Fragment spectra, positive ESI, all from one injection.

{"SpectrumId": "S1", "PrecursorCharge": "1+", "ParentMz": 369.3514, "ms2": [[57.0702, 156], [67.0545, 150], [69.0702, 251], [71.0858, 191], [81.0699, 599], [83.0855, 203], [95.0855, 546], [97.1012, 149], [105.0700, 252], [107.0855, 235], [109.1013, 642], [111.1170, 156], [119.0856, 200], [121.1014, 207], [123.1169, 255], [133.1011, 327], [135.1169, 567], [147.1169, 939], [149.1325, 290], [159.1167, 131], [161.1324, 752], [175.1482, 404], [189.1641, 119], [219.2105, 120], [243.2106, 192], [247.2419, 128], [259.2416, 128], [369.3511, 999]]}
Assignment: Composition C27H45+; not identified further. Confidence 1.00. tR 8.1 min.
Assigned peaks: 369.3511 precursor | 259.2416 C19H31+ | 247.2419 C18H31+ | 243.2106 C18H27+ | 219.2105 C16H27+ | 189.1641 C14H21+ | 175.1482 C13H19+ | 161.1324 C12H17+ | 159.1167 C12H15+ | 149.1325 C11H17+ | 147.1169 C11H15+ | 135.1169 C10H15+ | 133.1011 C10H13+ | 123.1169 C9H15+ | 121.1014 C9H13+ | 119.0856 C9H11+ | 111.1170 C8H15+ | 109.1013 C8H13+ | 107.0855 C8H11+ | 105.0700 C8H9+ | 97.1012 C7H13+ | 95.0855 C7H11+ | 83.0855 C6H11+ | 81.0699 C6H9+ | 71.0858 C5H11+ | 69.0702 C5H9+ | 67.0545 C5H7+ | 57.0702 C4H9+

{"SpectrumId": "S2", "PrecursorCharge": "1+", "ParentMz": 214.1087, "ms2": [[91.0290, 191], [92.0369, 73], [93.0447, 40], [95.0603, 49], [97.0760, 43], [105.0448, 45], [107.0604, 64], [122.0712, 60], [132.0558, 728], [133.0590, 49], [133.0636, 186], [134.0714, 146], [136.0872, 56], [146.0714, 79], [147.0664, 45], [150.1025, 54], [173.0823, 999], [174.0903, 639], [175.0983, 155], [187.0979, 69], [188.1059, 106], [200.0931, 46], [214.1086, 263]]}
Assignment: Composition C11H12N5+; not identified further. Confidence 0.96. tR 8.1 min.
Assigned peaks: 214.1086 precursor | 200.0931 C10H10N5+ (CH2 lost) | 188.1059 C10H12N4+• | 187.0979 C10H11N4+ (HCN lost) | 175.0983 C9H11N4+ (C2HN lost) | 174.0903 C9H10N4+• | 173.0823 C9H9N4+ (C2H3N lost) | 147.0664 C7H7N4+ (C4H5N lost) | 146.0714 C8H8N3+ (C3H4N2 lost) | 136.0872 C7H10N3+ (C4H2N2 lost) | 134.0714 C7H8N3+ (C4H4N2 lost) | 133.0636 C7H7N3+• | 132.0558 C7H6N3+ (C4H6N2 lost) | 122.0712 C6H8N3+ (C5H4N2 lost) | 107.0604 C6H7N2+ | 105.0448 C6H5N2+ | 97.0760 C5H9N2+ | 95.0603 C5H7N2+ | 93.0447 C5H5N2+ | 91.0290 C5H3N2+

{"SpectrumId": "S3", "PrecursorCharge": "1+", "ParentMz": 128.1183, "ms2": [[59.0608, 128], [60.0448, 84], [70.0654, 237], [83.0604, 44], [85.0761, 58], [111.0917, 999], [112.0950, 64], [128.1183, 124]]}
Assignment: Composition C6H14N3+; not identified further. Confidence 1.00. tR 8.1 min.
Assigned peaks: 128.1183 precursor | 111.0917 C6H11N2+ (NH3 lost) | 85.0761 C4H9N2+ (C2H5N lost) | 83.0604 C4H7N2+ (C2H7N lost) | 70.0654 C4H8N+ (C2H6N2 lost) | 59.0608 C2H7N2+ (C4H7N lost)
Possible structures for C6H13N3 [M+H]+ (probability): 2-(2-methyl-4,5-dihydroimidazol-1-yl)ethanamine, CC1=NCCN1CCN, p=10% | not listed, p=90%

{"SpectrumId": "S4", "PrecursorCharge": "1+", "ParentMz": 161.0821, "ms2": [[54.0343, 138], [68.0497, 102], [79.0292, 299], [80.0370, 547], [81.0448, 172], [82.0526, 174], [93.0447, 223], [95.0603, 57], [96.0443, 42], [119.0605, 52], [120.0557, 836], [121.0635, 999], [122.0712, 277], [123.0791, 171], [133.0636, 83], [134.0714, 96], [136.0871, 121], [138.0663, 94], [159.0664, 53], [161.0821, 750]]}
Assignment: Composition C8H9N4+; not identified further. Confidence 1.00. tR 8.1 min.
Assigned peaks: 161.0821 precursor | 134.0714 C7H8N3+ (HCN lost) | 122.0712 C6H8N3+ (C2HN lost) | 121.0635 C6H7N3+• | 120.0557 C6H6N3+ (C2H3N lost) | 119.0605 C7H7N2+ (CH2N2 lost) | 95.0603 C5H7N2+ (C3H2N2 lost) | 93.0447 C5H5N2+ (C3H4N2 lost) | 81.0448 C4H5N2+ (C4H4N2 lost) | 80.0370 C4H4N2+• | 79.0292 C4H3N2+ (C4H6N2 lost) | 68.0497 C4H6N+ (C4H3N3 lost) | 54.0343 C3H4N+

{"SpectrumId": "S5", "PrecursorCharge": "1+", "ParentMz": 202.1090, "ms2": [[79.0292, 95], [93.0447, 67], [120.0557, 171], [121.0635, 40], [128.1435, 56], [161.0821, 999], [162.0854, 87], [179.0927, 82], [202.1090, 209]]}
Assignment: Composition C10H12N5+; not identified further. Confidence 0.99. tR 8.1 min.
Assigned peaks: 202.1090 precursor | 161.0821 C8H9N4+ (C2H3N lost) | 120.0557 C6H6N3+ (C4H6N2 lost) | 93.0447 C5H5N2+ | 79.0292 C4H3N2+

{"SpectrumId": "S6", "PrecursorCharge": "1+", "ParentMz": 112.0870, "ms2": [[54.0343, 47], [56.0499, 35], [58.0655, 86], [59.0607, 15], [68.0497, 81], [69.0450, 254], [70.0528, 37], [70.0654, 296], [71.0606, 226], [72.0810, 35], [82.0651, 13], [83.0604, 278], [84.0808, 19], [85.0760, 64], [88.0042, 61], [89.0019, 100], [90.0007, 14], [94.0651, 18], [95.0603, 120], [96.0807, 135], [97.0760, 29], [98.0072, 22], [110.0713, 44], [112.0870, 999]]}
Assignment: Composition C5H10N3+; not identified further. Confidence 1.00. tR 8.2 min.
Assigned peaks: 112.0870 precursor | 95.0603 C5H7N2+ (NH3 lost) | 85.0760 C4H9N2+ (HCN lost) | 83.0604 C4H7N2+ (CH3N lost) | 72.0810 C4H10N+ (CN2 lost) | 71.0606 C3H7N2+ (C2H3N lost) | 70.0654 C4H8N+ (CH2N2 lost) | 69.0450 C3H5N2+ (C2H5N lost) | 68.0497 C4H6N+ (CH4N2 lost) | 59.0607 C2H7N2+ (C3H3N lost) | 58.0655 C3H8N+ (C2H2N2 lost) | 56.0499 C3H6N+ (C2H4N2 lost) | 54.0343 C3H4N+ (C2H6N2 lost)

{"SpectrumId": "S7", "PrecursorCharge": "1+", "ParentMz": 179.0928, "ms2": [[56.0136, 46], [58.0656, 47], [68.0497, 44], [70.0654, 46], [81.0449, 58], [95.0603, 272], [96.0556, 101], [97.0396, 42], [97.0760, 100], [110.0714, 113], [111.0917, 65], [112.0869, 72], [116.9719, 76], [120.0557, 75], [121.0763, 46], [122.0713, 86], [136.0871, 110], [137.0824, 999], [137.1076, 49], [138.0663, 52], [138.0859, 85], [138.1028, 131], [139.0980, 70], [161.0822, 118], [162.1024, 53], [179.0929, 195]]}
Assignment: Composition C8H11N4O+; not identified further. Confidence 0.96. tR 8.2 min.
Assigned peaks: 179.0929 precursor | 161.0822 C8H9N4+ (H2O lost) | 138.0663 C6H8N3O+ (C2H3N lost) | 137.0824 C6H9N4+ (C2H2O lost) | 136.0871 C7H10N3+ (HNCO lost) | 122.0713 C6H8N3+ (C2H3NO lost) | 121.0763 C7H9N2+ (CH2N2O lost) | 120.0557 C6H6N3+ (C2H5NO lost) | 112.0869 C5H10N3+ (C3HNO lost) | 111.0917 C6H11N2+ (C2N2O lost) | 110.0714 C5H8N3+ (C3H3NO lost) | 97.0760 C5H9N2+ (C3H2N2O lost) | 97.0396 C4H5N2O+ (C4H6N2 lost) | 96.0556 C4H6N3+ (C4H5NO lost) | 95.0603 C5H7N2+ (C3H4N2O lost) | 81.0449 C4H5N2+ (C4H6N2O lost) | 70.0654 C4H8N+ | 68.0497 C4H6N+ | 58.0656 C3H8N+ | 56.0136 C2H2NO+

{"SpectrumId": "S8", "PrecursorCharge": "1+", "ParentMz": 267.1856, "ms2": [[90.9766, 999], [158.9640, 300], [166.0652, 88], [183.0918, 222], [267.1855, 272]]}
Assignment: Unknown. tR 8.2 min.

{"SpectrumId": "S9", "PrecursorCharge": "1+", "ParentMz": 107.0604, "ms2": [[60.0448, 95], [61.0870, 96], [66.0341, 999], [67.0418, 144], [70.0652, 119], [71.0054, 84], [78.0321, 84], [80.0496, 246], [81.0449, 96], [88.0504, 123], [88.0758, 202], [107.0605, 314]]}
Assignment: Composition C6H7N2+; not identified further. Confidence 1.00. tR 8.3 min.
Assigned peaks: 107.0605 precursor | 81.0449 C4H5N2+ (C2H2 lost) | 80.0496 C5H6N+ (HCN lost) | 66.0341 C4H4N+ (C2H3N lost)

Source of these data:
Organism or sample type: Mus sp.
Instrument: Q Exactive
Material: large intestine lumen contents
Project: Mice GI lumen contents
MassIVE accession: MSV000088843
